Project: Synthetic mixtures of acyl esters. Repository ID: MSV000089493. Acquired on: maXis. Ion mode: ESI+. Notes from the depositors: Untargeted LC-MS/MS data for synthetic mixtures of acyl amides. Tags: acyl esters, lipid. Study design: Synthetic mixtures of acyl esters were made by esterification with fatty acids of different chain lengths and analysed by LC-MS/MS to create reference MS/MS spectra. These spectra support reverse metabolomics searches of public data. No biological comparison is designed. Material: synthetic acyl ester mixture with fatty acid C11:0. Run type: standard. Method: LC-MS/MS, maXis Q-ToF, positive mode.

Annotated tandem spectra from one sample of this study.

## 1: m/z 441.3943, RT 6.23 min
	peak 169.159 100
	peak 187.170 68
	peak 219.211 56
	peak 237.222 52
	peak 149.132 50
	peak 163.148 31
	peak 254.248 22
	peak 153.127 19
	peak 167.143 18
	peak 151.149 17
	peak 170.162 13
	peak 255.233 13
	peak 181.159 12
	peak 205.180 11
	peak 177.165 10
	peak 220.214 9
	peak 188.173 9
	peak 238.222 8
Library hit: 3-hydroxy palmitic acid-C11:0; C27H52O4; [M+H]+; CCCCCCCCCCCCCC(CC(=O)O)OC(=O)CCCCCCCCCC. Branching and double-bond position are not determined by this spectrum.
Peaks: 149.132 C11H17+; 151.149 C11H19+; 153.127 C10H17O+; 163.148 C12H19+; 167.143 C11H19O+; 169.159 C11H21O+; 181.159 C12H21O+; 187.170 C11H23O2+; 205.180 C11H25O3+; 219.211 C16H27+; 237.222 C16H29O+; 255.233 C16H31O2+ (C11H22O2 lost)

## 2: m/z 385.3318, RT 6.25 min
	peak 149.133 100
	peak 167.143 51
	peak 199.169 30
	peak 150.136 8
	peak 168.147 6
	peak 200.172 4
C23H45O4+; most likely C23H44O4 as [M+H]+. No structure assigned.
Peaks: 149.133 C11H17+; 167.143 C11H19O+; 199.169 C12H23O2+ (C11H22O2 lost)
Ranked candidates for C23H44O4 [M+H]+: 3-dodecanoyloxyundecanoic acid, CCCCCCCCCCCC(=O)OC(CCCCCCCC)CC(=O)O, p=0.20; 3-hydroxy lauric acid-C11:0, CCCCCCCCCCC(=O)OC(CCCCCCCCC)CC(=O)O, p=0.18; none of these, p=0.62

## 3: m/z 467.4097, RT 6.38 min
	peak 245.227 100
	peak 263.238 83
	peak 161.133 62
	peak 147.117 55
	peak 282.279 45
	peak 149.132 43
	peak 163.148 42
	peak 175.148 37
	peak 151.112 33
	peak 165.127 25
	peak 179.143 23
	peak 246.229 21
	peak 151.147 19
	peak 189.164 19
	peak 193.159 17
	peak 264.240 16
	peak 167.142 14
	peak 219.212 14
C29H55O4+; most likely C29H54O4 as [M+H]+. No structure assigned. Class: Fatty Acyls.
Peaks: 147.117 C11H15+; 149.132 C11H17+; 151.112 C10H15O+; 151.147 C11H19+; 161.133 C12H17+; 163.148 C12H19+; 165.127 C11H17O+; 167.142 C11H19O+; 175.148 C13H19+; 179.143 C12H19O+; 189.164 C14H21+; 193.159 C13H21O+; 245.227 C18H29+; 263.238 C18H31O+
Ranked candidates for C29H54O4 [M+H]+: CCCCCCCCCCC(=O)OC(CC=CCCCCCCCC(=O)O)CCCCCC, p=0.17; CCCCCCCCC=CCCCCCC(CC(=O)O)OC(=O)CCCCCCCCCC (in silico), p=0.03; none of these, p=0.80

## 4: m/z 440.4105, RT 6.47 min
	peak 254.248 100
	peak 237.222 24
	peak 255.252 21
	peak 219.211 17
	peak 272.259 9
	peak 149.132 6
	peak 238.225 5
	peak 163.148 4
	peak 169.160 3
C27H54NO3+; most likely C27H53NO3 as [M+H]+. No structure assigned.
Peaks: 149.132 C11H17+; 163.148 C12H19+; 219.211 C16H27+; 237.222 C16H29O+; 254.248 C16H32NO+ (C11H22O2 lost); 272.259 C16H34NO2+ (C11H20O lost)

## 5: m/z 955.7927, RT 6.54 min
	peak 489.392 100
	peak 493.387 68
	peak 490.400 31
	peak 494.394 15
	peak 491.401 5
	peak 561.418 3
C58H108NaO8+; most likely C29H54O4 as [2M+Na]+. No structure assigned. Class: Fatty Acyls. This ion alone may not settle the call.
Peaks: 489.392 C29H54NaO4+; 493.387 C28H54NaO5+

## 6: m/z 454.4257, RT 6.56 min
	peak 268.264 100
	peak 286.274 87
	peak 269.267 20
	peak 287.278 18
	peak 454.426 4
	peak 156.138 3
C28H56NO3+; most likely C28H55NO3 as [M+H]+. No structure assigned. Class: Fatty Acyls.
Peaks: 268.264 C17H34NO+ (C11H22O2 lost); 286.274 C17H36NO2+ (C11H20O lost); 454.426 C28H56NO3+ precursor

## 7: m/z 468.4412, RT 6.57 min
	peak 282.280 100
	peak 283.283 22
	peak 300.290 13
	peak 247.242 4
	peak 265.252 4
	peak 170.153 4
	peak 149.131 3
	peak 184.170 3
C29H58NO3+; most likely C29H57NO3 as [M+H]+. No structure assigned.
Peaks: 247.242 C18H31+; 282.280 C18H36NO+ (C11H22O2 lost); 300.290 C18H38NO2+ (C11H20O lost)

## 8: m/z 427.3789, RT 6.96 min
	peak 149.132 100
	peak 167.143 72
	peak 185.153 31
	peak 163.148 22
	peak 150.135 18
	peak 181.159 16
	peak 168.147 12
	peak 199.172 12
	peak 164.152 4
C26H51O4+; most likely C26H50O4 as [M+H]+. No structure assigned. Class: Fatty Acyls.
Peaks: 149.132 C11H17+; 163.148 C12H19+; 167.143 C11H19O+; 181.159 C12H21O+; 185.153 C11H21O2+
Ranked candidates for C26H50O4 [M+H]+: 3-tetradecanoyloxydodecanoic acid, CCCCCCCCCCCCCC(=O)OC(CCCCCCCCC)CC(=O)O, p=0.19; 3-pentadecanoyloxyundecanoic acid, CCCCCCCCCCCCCCC(=O)OC(CCCCCCCC)CC(=O)O, p=0.09; CCCCCCCCCCCCC(CC(=O)O)OC(=O)CCCCCCCCCC (in silico), p=0.05; none of these, p=0.67
